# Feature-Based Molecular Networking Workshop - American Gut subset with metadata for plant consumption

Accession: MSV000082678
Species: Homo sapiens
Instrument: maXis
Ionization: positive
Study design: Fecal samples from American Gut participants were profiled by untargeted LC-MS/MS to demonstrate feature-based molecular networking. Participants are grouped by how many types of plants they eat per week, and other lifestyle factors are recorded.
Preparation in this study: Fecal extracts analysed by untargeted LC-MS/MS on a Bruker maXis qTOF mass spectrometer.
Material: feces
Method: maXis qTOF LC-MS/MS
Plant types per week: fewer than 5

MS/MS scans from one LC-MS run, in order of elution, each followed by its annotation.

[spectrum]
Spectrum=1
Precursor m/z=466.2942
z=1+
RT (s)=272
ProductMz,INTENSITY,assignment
95.0889,8,
98.9803,6,
102.0689,7,
105.0728,7,
107.0863,14,C8H11+
119.0828,7,
121.1028,6,C9H13+
149.0979,99,C10H13O+
150.1031,10,
174.1023,8,
189.1281,69,C13H17O+
203.1435,6,C14H19O+
294.2793,15,C19H36NO+
325.2758,100,C20H37O3+
326.2754,28,
327.2792,6,
379.6968,6,
411.3646,22,
412.3600,9,
441.1922,6,
463.2727,7,
464.2779,9,
Assignment: Level 3: LPE 17:1 | C22H44NO7P | [M+H]+.

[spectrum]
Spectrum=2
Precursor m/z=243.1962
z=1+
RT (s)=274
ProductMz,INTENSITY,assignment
81.0704,24,C6H9+
82.0721,2,
83.0890,12,
91.0550,3,
95.0864,70,C7H11+
96.0909,3,
97.1025,11,C7H13+
105.0722,3,
109.1024,48,C8H13+
110.1056,5,
119.0856,2,
123.1180,9,C9H15+
133.1006,4,
147.1197,3,
151.1106,5,
165.1649,38,C12H21+
166.1649,5,
183.1751,100,C12H23O+
184.1787,6,
189.1641,12,C14H21+
207.1781,4,
243.1995,2,precursor
Assignment: Composition C14H27O3+; not identified further. (p = 1.00).
Candidates for C14H26O3 [M+H]+, with the chance of each: 15% [(Z)-12-hydroxydodec-9-enyl] acetate, CC(=O)OCCCCCCCCC=CCCO | 85% not listed

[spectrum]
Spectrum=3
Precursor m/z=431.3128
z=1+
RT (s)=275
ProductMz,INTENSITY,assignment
81.0736,9,
88.0403,13,C3H6NO2+
95.0855,11,C7H11+
106.0511,79,C3H8NO3+
107.0518,8,
111.1170,11,C8H15+
116.0342,12,C4H6NO3+
145.0617,58,C5H9N2O3+
163.0744,42,
181.1605,7,C12H21O+
187.0736,6,
233.2294,12,
251.2350,28,
280.2646,15,C18H34NO+
298.2759,57,C18H36NO2+
308.2615,22,C19H34NO2+
326.2701,100,C19H36NO3+
327.2734,21,
395.2920,25,C22H39N2O4+
413.3046,55,C22H41N2O5+
414.3055,15,
431.3163,15,precursor
Assignment: Likely formula C22H42N2O6 ([M+H]+, ion C22H43N2O6+). Likely class: Carboxylic acids and derivatives. (p = 0.97).
Candidates for C22H42N2O6 [M+H]+, with the chance of each: 46% N-3-hydroxy-13-methyl-hexadecanoyl glycyl-serine, CC(C)CCCCCCCCCCCC(O)CC(=O)NCC(=O)NC(CO)C(=O)O | 4% CCCCCCCCCCCCCCC(O)CC(=O)NCC(=O)NC(CO)C(=O)O (in silico) | 50% not listed

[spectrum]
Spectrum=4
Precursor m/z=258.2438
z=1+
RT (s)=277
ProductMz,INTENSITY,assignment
86.0614,1,
90.0555,1,
107.0519,1,
154.8794,1,
173.1398,1,
212.2359,3,
230.2495,28,C14H32NO+
231.2512,4,
240.2336,14,C15H30NO+
241.2382,2,
258.2435,100,precursor
Assignment: Likely formula C15H31NO2 ([M+H]+, ion C15H32NO2+). (p = 0.95)

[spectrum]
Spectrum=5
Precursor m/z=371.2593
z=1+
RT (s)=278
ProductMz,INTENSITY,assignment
81.0697,3,C6H9+
83.0520,3,
93.0722,5,
95.0866,3,C7H11+
119.0869,8,C9H11+
121.1029,5,
133.1005,5,
135.1182,10,C10H15+
145.1023,4,C11H13+
147.1165,3,
149.0971,4,C10H13O+
157.1011,4,C12H13+
161.0979,9,C11H13O+
173.0956,4,
175.1136,7,C12H15O+
175.1512,3,
217.1584,4,
235.1702,23,C15H23O2+
236.1746,4,
335.2406,3,C24H31O+
353.2478,6,C24H33O2+
371.2595,100,precursor
Assignment: Composition C24H35O3+; not identified further. (p = 1.00)

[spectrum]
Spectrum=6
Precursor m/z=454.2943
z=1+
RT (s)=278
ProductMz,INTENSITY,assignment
81.0718,1,
142.0255,1,
155.0090,3,
173.0215,2,
198.0531,2,
216.0648,5,C5H15NO6P+
239.2368,2,
282.2803,12,C18H36NO+
283.2831,2,
313.2746,100,C19H37O3+
314.2777,17,
315.2811,1,
393.2408,6,C19H38O6P+
394.2454,1,
436.2859,3,
454.2952,8,precursor
Assignment: Level 3: LPE 16:0 | C21H44NO7P | [M+H]+.

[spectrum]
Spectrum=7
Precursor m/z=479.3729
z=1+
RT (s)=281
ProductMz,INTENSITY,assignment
81.0710,18,C6H9+
83.0874,8,
95.0850,10,
109.1010,7,C8H13+
121.1046,6,
123.1156,8,
133.1027,6,C10H13+
137.0974,13,C9H13O+
137.1336,6,C10H17+
149.0981,6,
165.0919,100,C10H13O2+
166.0937,9,
203.1065,7,
205.1239,12,C13H17O2+
217.1213,6,
231.1350,9,
339.2925,22,C21H39O3+
340.3020,8,
425.3415,52,C29H45O2+
443.3557,28,C29H47O3+
444.3525,8,
477.3081,6,
Assignment: Likely formula C29H50O5 ([M+H]+, ion C29H51O5+). Likely class: Prenol lipids. (p = 0.95).
Candidates for C29H50O5 [M+H]+, with the chance of each: 29% Cc1c(C)c2c(c(C)c1O)CCC(C)(CCCC(C)CCCC(C)(O)CCC(O)C(C)(C)O)O2 | 7% Cc1c(C)c2c(c(C)c1O)CCC(C)(CCCC(CO)CCCC(CO)CCCC(C)CO)O2 | 6% CCC(O)C(O)CCC(C)(O)CCCC(C)CCCC1(C)CCc2c(C)c(O)c(C)c(C)c2O1 | 58% not listed

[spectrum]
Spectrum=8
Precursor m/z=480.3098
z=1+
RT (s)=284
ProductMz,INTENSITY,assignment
83.0861,4,
93.0727,2,
95.0865,4,C7H11+
97.1005,3,
98.9852,4,H4O4P+
109.1005,2,
137.1346,2,
149.0980,2,
155.0124,4,
165.0927,9,C10H13O2+
216.0626,5,
265.2534,4,C18H33O+
308.2979,10,C20H38NO+
309.3021,3,
339.2394,2,
339.2905,100,C21H39O3+
340.2950,19,
341.2954,3,
419.2520,6,
425.3451,5,
462.2985,4,
480.3091,11,precursor
Assignment: Level 3: LPE 18:1 | C23H46NO7P | [M+H]+. The chain is known only by its carbons and double bonds.

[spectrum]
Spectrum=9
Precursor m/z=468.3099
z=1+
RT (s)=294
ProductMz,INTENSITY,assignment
79.0562,4,
85.1026,4,C6H13+
89.0612,5,
95.0871,3,
97.1039,2,
98.9851,5,H4O4P+
103.0399,2,
123.1161,4,
133.0870,5,C6H13O3+
145.1027,2,
155.0111,3,
165.0913,4,
216.0633,7,C5H15NO6P+
296.2945,16,
297.2925,3,
327.2908,100,C20H39O3+
328.2936,26,
329.2949,2,
407.2533,13,
408.2492,5,
450.2989,7,C22H45NO6P+
468.3130,11,precursor
Assignment: [M+H]+ of LPE 17:0, C22H46NO7P (rule-based lipid annotation). The spectrum gives chain length, not branching or attachment site.

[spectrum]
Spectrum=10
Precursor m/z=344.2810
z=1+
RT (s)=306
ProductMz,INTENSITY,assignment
76.0408,67,
79.0548,10,C6H7+
81.0710,16,C6H9+
82.0679,14,
83.0863,10,C6H11+
93.0711,13,C7H9+
95.0860,10,C7H11+
96.0893,7,
97.1033,10,
109.1022,11,C8H13+
233.2255,14,
252.2697,8,C17H34N+
264.2703,100,C18H34N+
265.2723,34,
284.2948,18,
294.2772,8,
306.2784,17,
307.2870,12,
324.2945,13,
326.2695,48,C19H36NO3+
327.2712,21,
342.3050,9,
Assignment: Composition C19H38NO4+; not identified further. (p = 0.99)

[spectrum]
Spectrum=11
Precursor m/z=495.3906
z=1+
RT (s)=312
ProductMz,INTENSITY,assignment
85.1021,10,C6H13+
89.0609,100,C4H9O2+
97.1029,5,
107.0727,6,
111.1188,4,
113.1320,6,
117.0921,6,C6H13O2+
133.0870,58,C6H13O3+
134.0886,7,
169.1942,14,
175.0912,3,
175.1460,3,
177.1138,22,C8H17O4+
213.2227,4,C14H29O+
257.2445,7,
283.1792,5,
327.2058,11,
375.2582,4,
435.2712,6,
492.2992,4,
493.3118,13,
495.3916,7,precursor
Assignment: Composition C26H55O8+; not identified further. This ion alone may not settle the call. (p = 0.96)

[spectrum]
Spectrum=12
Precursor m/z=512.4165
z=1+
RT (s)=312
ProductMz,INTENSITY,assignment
85.1014,9,C6H13+
89.0610,100,C4H9O2+
99.1178,6,C7H15+
103.0400,6,C4H7O3+
113.1324,6,C8H17+
117.0911,5,C6H13O2+
133.0866,79,C6H13O3+
135.1029,9,C6H15O3+
169.1932,12,
177.1116,42,
213.2218,12,C14H29O+
221.1411,13,C13H19NO2+•
239.1451,7,
257.2499,22,C16H33O2+
283.1724,6,
301.2743,18,
327.2022,39,C14H31O8+
451.3646,7,C24H51O7+
495.3378,4,
495.3911,75,C26H55O8+
496.3954,21,
512.4207,23,precursor
Assignment: Likely formula C26H54O8 ([M+NH4]+, ion C26H58NO8+). Likely class: Organooxygen compounds. (p = 0.95).
Candidates for C26H54O8 [M+NH4]+, with the chance of each: 52% Dodecylheptaglycol, CCCCCCCCCCCCOCCOCCOCCOCCOCCOCCOCCO | 48% not listed
